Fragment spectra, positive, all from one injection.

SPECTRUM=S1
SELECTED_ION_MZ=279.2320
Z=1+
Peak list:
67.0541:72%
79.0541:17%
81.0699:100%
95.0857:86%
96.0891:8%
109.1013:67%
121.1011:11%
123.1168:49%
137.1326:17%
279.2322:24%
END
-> Composition C18H31O2+; not identified further. Estimated probability 1.00. RT = 1071 s.
Peak assignments: 67.0541 C5H7+; 79.0541 C6H7+; 81.0699 C6H9+; 95.0857 C7H11+; 109.1013 C8H13+; 121.1011 C9H13+; 123.1168 C9H15+; 137.1326 C10H17+; 279.2322 C18H31O2+ (precursor)

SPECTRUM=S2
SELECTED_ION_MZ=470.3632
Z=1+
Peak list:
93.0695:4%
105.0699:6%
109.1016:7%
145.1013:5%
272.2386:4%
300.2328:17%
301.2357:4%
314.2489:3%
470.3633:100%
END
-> Composition C30H48NO3+; not identified further. Estimated probability 0.98. RT = 787 s.
Peak assignments: 93.0695 C7H9+; 105.0699 C8H9+; 109.1016 C8H13+; 145.1013 C11H13+; 272.2386 C19H30N+; 300.2328 C20H30NO+; 314.2489 C21H32NO+; 470.3633 C30H48NO3+ (precursor)
Structure candidates for C30H47NO3 [M+H]+, most likely first: CC(C)C1CCC2(C)C3CCC45CCCC4C2(CCC2C4(C)CCC(O)C2(C)C(=O)O4)C1N5C3, p=10%; CC(C)C1CCC2(C)C3CCC45CCCC4C2(CCC2C4(C)CCCC2(C)C(=O)O4)C1N5C3O (in silico), p=3%; none of these, p=87%

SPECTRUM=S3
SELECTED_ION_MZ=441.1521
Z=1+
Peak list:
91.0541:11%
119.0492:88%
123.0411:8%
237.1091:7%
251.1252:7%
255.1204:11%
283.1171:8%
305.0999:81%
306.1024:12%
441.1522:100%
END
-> Likely formula C22H26O8 ([M+Na]+, ion C22H26NaO8+). Estimated probability 0.94. RT = 744 s.
Peak assignments: 91.0541 C7H7+; 119.0492 C8H7O+; 123.0411 C5H8NaO2+; 237.1091 C11H18NaO4+; 251.1252 C12H20NaO4+; 255.1204 C11H20NaO5+; 283.1171 C14H19O6+; 305.0999 C14H18NaO6+; 441.1522 C22H26NaO8+ (precursor)

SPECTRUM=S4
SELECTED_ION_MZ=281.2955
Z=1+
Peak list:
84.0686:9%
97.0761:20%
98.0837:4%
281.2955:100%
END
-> Likely formula C18H36N2 ([M+H]+, ion C18H37N2+). Estimated probability 0.99. RT = 954 s.
Peak assignments: 97.0761 C5H9N2+; 281.2955 C18H37N2+ (precursor)
Structure candidates for C18H36N2 [M+H]+, most likely first: 2-pentadecyl-4,5-dihydro-1H-imidazole, CCCCCCCCCCCCCCCC1=NCCN1, p=48%; none of these, p=52%

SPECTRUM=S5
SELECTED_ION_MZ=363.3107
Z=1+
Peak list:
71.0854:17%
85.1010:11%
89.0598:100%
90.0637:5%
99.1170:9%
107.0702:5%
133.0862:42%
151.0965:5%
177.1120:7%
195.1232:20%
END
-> Composition C20H43O5+; not identified further. Estimated probability 1.00. RT = 1212 s.
Peak assignments: 71.0854 C5H11+; 85.1010 C6H13+; 99.1170 C7H15+; 107.0702 C4H11O3+; 151.0965 C6H15O4+; 195.1232 C8H19O5+

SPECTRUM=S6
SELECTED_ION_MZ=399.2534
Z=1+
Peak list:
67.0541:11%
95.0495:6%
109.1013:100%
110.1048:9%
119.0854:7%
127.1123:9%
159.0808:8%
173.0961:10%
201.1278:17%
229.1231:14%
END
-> Likely formula C25H34O4 ([M+H]+, ion C25H35O4+). Estimated probability 0.96. RT = 891 s.
Peak assignments: 67.0541 C5H7+; 95.0495 C6H7O+; 109.1013 C8H13+; 119.0854 C9H11+; 127.1123 C8H15O+; 159.0808 C11H11O+; 173.0961 C12H13O+; 201.1278 C14H17O+; 229.1231 C15H17O2+
Structure candidates for C25H34O4 [M+H]+, most likely first: Apo-12a(2)-fucoxanthinal, CC(C=O)=CC=CC=C(C)C=CC=C(C)C(=O)CC12OC1(C)CC(O)CC2(C)C, p=30%; CC(C=O)=CC=CC=C(C)C=CC=C(C)C(O)=CC(=O)C1(C)CC(O)CC1(C)C, p=17%; none of these, p=53%

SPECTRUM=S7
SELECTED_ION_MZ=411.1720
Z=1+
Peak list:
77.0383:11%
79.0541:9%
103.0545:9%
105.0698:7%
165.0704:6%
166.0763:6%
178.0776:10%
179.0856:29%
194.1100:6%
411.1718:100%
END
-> Likely formula C24H27O4P ([M+H]+, ion C24H28O4P+). Estimated probability 0.96. RT = 1132 s.
Peak assignments: 77.0383 C6H5+; 79.0541 C6H7+; 103.0545 C8H7+; 105.0698 C8H9+; 165.0704 C13H9+; 178.0776 C14H10+•; 179.0856 C14H11+; 194.1100 C15H14+•; 411.1718 C24H28O4P+ (precursor)
Structure candidates for C24H27O4P [M+H]+, most likely first: tris(3,5-dimethylphenyl) phosphate, Cc1cc(C)cc(OP(=O)(Oc2cc(C)cc(C)c2)Oc2cc(C)cc(C)c2)c1, p=27%; tris(2,4-dimethylphenyl) phosphate, Cc1ccc(OP(=O)(Oc2ccc(C)cc2C)Oc2ccc(C)cc2C)c(C)c1, p=19%; tris(3,4-dimethylphenyl) phosphate, Cc1ccc(OP(=O)(Oc2ccc(C)c(C)c2)Oc2ccc(C)c(C)c2)cc1C, p=9%; tris(2,6-dimethylphenyl) phosphate, Cc1cccc(C)c1OP(=O)(Oc1c(C)cccc1C)Oc1c(C)cccc1C, p=8%; tris(2,5-dimethylphenyl) phosphate, Cc1ccc(C)c(OP(=O)(Oc2cc(C)ccc2C)Oc2cc(C)ccc2C)c1, p=6%; none of these, p=31%

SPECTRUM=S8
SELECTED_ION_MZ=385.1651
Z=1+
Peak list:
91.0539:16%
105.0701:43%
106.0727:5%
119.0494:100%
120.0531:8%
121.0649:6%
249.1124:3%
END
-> Composition C22H25O6+; not identified further. Estimated probability 0.99. RT = 790 s.
Peak assignments: 91.0539 C7H7+; 105.0701 C8H9+; 119.0494 C8H7O+; 121.0649 C8H9O+

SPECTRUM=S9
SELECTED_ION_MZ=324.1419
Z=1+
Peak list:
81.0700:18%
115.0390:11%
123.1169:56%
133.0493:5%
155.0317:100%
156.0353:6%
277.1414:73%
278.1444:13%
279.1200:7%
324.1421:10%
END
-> Likely formula C14H23NO6 ([M+Na]+, ion C14H23NNaO6+). Estimated probability 0.97. RT = 832 s.
Peak assignments: 81.0700 C6H9+; 115.0390 C5H7O3+; 123.1169 C9H15+; 133.0493 C5H9O4+; 155.0317 C5H8NaO4+; 279.1200 C13H20NaO5+; 324.1421 C14H23NNaO6+ (precursor)

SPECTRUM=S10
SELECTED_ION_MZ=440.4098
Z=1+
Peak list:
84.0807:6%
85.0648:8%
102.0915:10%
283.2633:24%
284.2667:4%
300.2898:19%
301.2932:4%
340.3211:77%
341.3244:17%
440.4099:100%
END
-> Likely formula C27H53NO3 ([M+H]+, ion C27H54NO3+). Estimated probability 0.95. RT = 1033 s.
Peak assignments: 84.0807 C5H10N+; 85.0648 C5H9O+; 102.0915 C5H12NO+; 283.2633 C18H35O2+; 300.2898 C18H38NO2+; 340.3211 C21H42NO2+; 440.4099 C27H54NO3+ (precursor)
Structure candidates for C27H53NO3 [M+H]+, most likely first: CCCCCCCCCCCCCCCC(=O)OCCN1C(C)(C)CC(O)CC1(C)C (in silico), p=20%; none of these, p=80%

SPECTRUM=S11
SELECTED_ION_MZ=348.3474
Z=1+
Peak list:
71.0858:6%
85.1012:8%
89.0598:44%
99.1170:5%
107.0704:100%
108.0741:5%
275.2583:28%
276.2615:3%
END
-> Likely formula C20H42O3 ([M+NH4]+, ion C20H46NO3+). Class: Organooxygen compounds. Estimated probability 0.90. RT = 1236 s.
Peak assignments: 71.0858 C5H11+; 85.1012 C6H13+; 99.1170 C7H15+; 107.0704 C4H11O3+; 275.2583 C16H35O3+

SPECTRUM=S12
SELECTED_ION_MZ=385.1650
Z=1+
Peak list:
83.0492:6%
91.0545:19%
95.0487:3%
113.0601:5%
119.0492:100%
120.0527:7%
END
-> Likely formula C22H24O6 ([M+H]+, ion C22H25O6+). Estimated probability 0.92. RT = 754 s.
Peak assignments: 83.0492 C5H7O+; 91.0545 C7H7+; 113.0601 C6H9O2+; 119.0492 C8H7O+

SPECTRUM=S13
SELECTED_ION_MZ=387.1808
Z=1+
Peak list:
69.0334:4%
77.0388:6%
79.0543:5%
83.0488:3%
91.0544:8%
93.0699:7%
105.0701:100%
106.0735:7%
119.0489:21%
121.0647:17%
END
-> Composition C22H27O6+; not identified further. Estimated probability 0.99. RT = 747 s.
Peak assignments: 77.0388 C6H5+; 79.0543 C6H7+; 91.0544 C7H7+; 93.0699 C7H9+; 105.0701 C8H9+; 119.0489 C8H7O+; 121.0647 C8H9O+

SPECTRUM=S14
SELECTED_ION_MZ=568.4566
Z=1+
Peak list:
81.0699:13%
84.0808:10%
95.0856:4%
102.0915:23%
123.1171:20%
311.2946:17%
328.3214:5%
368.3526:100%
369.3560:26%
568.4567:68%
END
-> Likely formula C33H61NO6 ([M+H]+, ion C33H62NO6+). Estimated probability 0.95. RT = 1121 s.
Peak assignments: 81.0699 C6H9+; 84.0808 C5H10N+; 102.0915 C5H12NO+; 123.1171 C9H15+; 311.2946 C20H39O2+; 328.3214 C20H42NO2+; 368.3526 C23H46NO2+; 568.4567 C33H62NO6+ (precursor)
Structure candidates for C33H61NO6 [M+H]+, most likely first: CCCCCCCCCCCCCCCCCC(=O)OCCN1C(C)(C)CC(OC(=O)CCC(=O)O)CC1(C)C (in silico), p=22%; none of these, p=78%

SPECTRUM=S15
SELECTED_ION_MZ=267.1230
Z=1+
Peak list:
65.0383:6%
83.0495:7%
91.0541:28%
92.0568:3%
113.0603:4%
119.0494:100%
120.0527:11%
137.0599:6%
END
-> Likely formula C14H18O5 ([M+H]+, ion C14H19O5+). Estimated probability 0.81. RT = 754 s.
Peak assignments: 65.0383 C5H5+; 83.0495 C5H7O+; 91.0541 C7H7+; 119.0494 C8H7O+; 137.0599 C8H9O2+

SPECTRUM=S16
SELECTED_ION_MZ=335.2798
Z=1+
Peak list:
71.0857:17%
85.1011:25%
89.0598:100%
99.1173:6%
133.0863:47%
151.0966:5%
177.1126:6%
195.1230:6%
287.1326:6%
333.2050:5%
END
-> Likely formula C18H38O5 ([M+H]+, ion C18H39O5+). Class: Organooxygen compounds. Estimated probability 0.97. RT = 951 s.
Peak assignments: 71.0857 C5H11+; 85.1011 C6H13+; 99.1173 C7H15+; 151.0966 C6H15O4+; 195.1230 C8H19O5+
Structure candidates for C18H38O5 [M+H]+, most likely first: 2-[2-[2-(2-decoxyethoxy)ethoxy]ethoxy]ethanol, CCCCCCCCCCOCCOCCOCCOCCO, p=44%; 2-[2-[2-[2-(8-methylnonoxy)ethoxy]ethoxy]ethoxy]ethanol, CC(C)CCCCCCCOCCOCCOCCOCCO, p=4%; 2-[2-[2-[2-(3-methylnonoxy)ethoxy]ethoxy]ethoxy]ethanol, CCCCCCC(C)CCOCCOCCOCCOCCO, p=3%; none of these, p=49%

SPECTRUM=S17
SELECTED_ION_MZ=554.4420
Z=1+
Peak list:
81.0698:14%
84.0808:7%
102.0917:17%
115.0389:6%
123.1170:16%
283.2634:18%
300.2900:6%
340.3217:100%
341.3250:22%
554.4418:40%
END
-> Composition C32H60NO6+; not identified further. Estimated probability 0.96. RT = 1096 s.
Peak assignments: 81.0698 C6H9+; 84.0808 C5H10N+; 102.0917 C5H12NO+; 115.0389 C5H7O3+; 123.1170 C9H15+; 283.2634 C18H35O2+; 300.2900 C18H38NO2+; 340.3217 C21H42NO2+; 554.4418 C32H60NO6+ (precursor)

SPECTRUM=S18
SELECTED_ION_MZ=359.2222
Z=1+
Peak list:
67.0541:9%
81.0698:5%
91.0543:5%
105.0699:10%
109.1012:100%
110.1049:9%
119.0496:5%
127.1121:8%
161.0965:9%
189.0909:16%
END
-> Composition C22H31O4+; not identified further. Estimated probability 1.00. RT = 786 s.
Peak assignments: 67.0541 C5H7+; 81.0698 C6H9+; 91.0543 C7H7+; 105.0699 C8H9+; 109.1012 C8H13+; 119.0496 C8H7O+; 127.1121 C8H15O+; 161.0965 C11H13O+; 189.0909 C12H13O2+

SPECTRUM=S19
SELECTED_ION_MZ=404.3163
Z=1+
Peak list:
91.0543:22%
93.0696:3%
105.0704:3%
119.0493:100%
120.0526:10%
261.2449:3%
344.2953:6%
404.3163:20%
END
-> Composition C25H42NO3+; not identified further. Estimated probability 0.99. RT = 765 s.
Peak assignments: 91.0543 C7H7+; 119.0493 C8H7O+; 344.2953 C23H38NO+; 404.3163 C25H42NO3+ (precursor)

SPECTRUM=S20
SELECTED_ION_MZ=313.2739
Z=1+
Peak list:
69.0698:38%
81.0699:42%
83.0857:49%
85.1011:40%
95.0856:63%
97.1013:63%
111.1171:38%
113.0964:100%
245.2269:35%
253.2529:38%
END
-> Composition C19H37O3+; not identified further. Class: Fatty Acyls. Estimated probability 0.99. RT = 1140 s.
Peak assignments: 69.0698 C5H9+; 81.0699 C6H9+; 83.0857 C6H11+; 85.1011 C6H13+; 95.0856 C7H11+; 97.1013 C7H13+; 111.1171 C8H15+; 113.0964 C7H13O+; 245.2269 C18H29+; 253.2529 C17H33O+

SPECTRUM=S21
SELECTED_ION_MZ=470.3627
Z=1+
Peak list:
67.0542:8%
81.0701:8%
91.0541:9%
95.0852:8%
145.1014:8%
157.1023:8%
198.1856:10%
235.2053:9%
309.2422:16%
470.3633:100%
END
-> Tentative composition C30H48NO3+. Estimated probability 0.69. RT = 879 s.
Peak assignments: 67.0542 C5H7+; 81.0701 C6H9+; 91.0541 C7H7+; 95.0852 C7H11+; 145.1014 C11H13+; 157.1023 C12H13+; 198.1856 C12H24NO+; 235.2053 C16H27O+; 309.2422 C19H33O3+; 470.3633 C30H48NO3+ (precursor)

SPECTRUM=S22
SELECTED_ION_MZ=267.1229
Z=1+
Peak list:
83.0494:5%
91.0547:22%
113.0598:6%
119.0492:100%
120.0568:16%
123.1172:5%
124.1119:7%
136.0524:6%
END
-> Likely formula C14H18O5 ([M+H]+, ion C14H19O5+). Estimated probability 0.82. RT = 843 s.
Peak assignments: 83.0494 C5H7O+; 91.0547 C7H7+; 113.0598 C6H9O2+; 119.0492 C8H7O+; 120.0568 C8H8O+•; 123.1172 C9H15+

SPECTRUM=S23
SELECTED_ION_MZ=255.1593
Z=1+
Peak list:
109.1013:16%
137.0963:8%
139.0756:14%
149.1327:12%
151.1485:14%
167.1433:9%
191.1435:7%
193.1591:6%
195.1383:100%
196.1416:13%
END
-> Composition C14H23O4+; not identified further. Estimated probability 0.99. RT = 734 s.
Peak assignments: 109.1013 C8H13+; 137.0963 C9H13O+; 139.0756 C8H11O2+; 149.1327 C11H17+; 151.1485 C11H19+; 167.1433 C11H19O+; 191.1435 C13H19O+; 193.1591 C13H21O+; 195.1383 C12H19O2+

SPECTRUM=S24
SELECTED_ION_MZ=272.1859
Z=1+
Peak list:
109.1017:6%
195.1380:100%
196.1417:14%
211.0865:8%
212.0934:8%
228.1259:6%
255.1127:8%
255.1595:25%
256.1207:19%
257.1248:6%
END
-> Likely formula C14H22O4 ([M+NH4]+, ion C14H26NO4+). Estimated probability 0.93. RT = 735 s.
Peak assignments: 109.1017 C8H13+; 195.1380 C12H19O2+; 255.1595 C14H23O4+
Structure candidates for C14H22O4 [M+NH4]+, most likely first: CCC1(C(C)C)OC(=O)C(=C(C)OC(C)=O)C1C, p=16%; CC(C)(C)CC(C)(C)C1=CC(=O)OC1CC(=O)O, p=6%; CCC1(CC)OC(=O)C(=C(C)OC(C)=O)C1(C)C, p=5%; none of these, p=73%

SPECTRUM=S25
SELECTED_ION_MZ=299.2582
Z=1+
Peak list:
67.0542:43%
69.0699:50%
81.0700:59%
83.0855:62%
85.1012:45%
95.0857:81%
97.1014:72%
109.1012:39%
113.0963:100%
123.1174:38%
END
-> Composition C18H35O3+; not identified further. Estimated probability 1.00. RT = 1023 s.
Peak assignments: 67.0542 C5H7+; 69.0699 C5H9+; 81.0700 C6H9+; 83.0855 C6H11+; 85.1012 C6H13+; 95.0857 C7H11+; 97.1014 C7H13+; 109.1012 C8H13+; 113.0963 C7H13O+; 123.1174 C9H15+

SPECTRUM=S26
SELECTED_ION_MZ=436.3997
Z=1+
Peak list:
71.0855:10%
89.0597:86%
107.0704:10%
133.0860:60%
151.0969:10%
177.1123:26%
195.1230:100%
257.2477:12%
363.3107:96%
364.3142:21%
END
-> Likely formula C24H50O5 ([M+NH4]+, ion C24H54NO5+). Estimated probability 0.98. RT = 1211 s.
Peak assignments: 71.0855 C5H11+; 107.0704 C4H11O3+; 151.0969 C6H15O4+; 195.1230 C8H19O5+; 363.3107 C20H43O5+

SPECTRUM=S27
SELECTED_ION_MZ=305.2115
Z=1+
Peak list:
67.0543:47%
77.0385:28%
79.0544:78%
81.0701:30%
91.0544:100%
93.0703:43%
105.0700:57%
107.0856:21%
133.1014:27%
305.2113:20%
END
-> Composition C19H29O3+; not identified further. Estimated probability 0.99. RT = 1227 s.
Peak assignments: 67.0543 C5H7+; 77.0385 C6H5+; 79.0544 C6H7+; 81.0701 C6H9+; 91.0544 C7H7+; 93.0703 C7H9+; 105.0700 C8H9+; 107.0856 C8H11+; 133.1014 C10H13+; 305.2113 C19H29O3+ (precursor)

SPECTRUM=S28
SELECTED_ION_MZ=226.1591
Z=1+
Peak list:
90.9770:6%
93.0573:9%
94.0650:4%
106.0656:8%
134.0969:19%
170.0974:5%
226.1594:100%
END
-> Composition C16H20N+; not identified further. Class: Benzene and substituted derivatives. Estimated probability 1.00. RT = 1008 s.
Peak assignments: 93.0573 C6H7N+•; 94.0650 C6H8N+; 106.0656 C7H8N+; 134.0969 C9H12N+; 170.0974 C12H12N+; 226.1594 C16H20N+ (precursor)

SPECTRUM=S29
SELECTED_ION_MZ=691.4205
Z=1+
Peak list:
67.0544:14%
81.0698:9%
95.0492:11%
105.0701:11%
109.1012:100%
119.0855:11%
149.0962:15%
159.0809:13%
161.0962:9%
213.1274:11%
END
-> Likely formula C42H58O8 ([M+H]+, ion C42H59O8+). Class: Prenol lipids. Estimated probability 0.94. RT = 1068 s.
Peak assignments: 67.0544 C5H7+; 81.0698 C6H9+; 95.0492 C6H7O+; 105.0701 C8H9+; 109.1012 C8H13+; 119.0855 C9H11+; 149.0962 C10H13O+; 159.0809 C11H11O+; 161.0962 C11H13O+; 213.1274 C15H17O+

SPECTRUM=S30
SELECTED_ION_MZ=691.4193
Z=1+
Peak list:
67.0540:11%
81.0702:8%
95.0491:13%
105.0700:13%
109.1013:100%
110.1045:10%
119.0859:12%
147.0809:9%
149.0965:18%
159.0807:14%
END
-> Likely formula C42H58O8 ([M+H]+, ion C42H59O8+). Class: Prenol lipids. Estimated probability 0.93. RT = 1088 s.
Peak assignments: 67.0540 C5H7+; 81.0702 C6H9+; 95.0491 C6H7O+; 105.0700 C8H9+; 109.1013 C8H13+; 119.0859 C9H11+; 147.0809 C10H11O+; 149.0965 C10H13O+; 159.0807 C11H11O+

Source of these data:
Organism: Pseudo-nitzschia multistriata
MS platform: Bruker Daltonics maXis series
Study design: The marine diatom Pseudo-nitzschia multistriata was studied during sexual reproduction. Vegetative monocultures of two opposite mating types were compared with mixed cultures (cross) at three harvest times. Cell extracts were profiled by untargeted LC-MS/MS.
This injection: material: cell pellet endo-metabolites; medium: artificial sea water
Dataset: MetaboLights MTBLS1714 - GNPS A metabolomics exploration of the sexual phase in the marine diatom Pseudo-nitzschia multistriata
Keywords: GNPS Metabolomics MetaboLights
MassIVE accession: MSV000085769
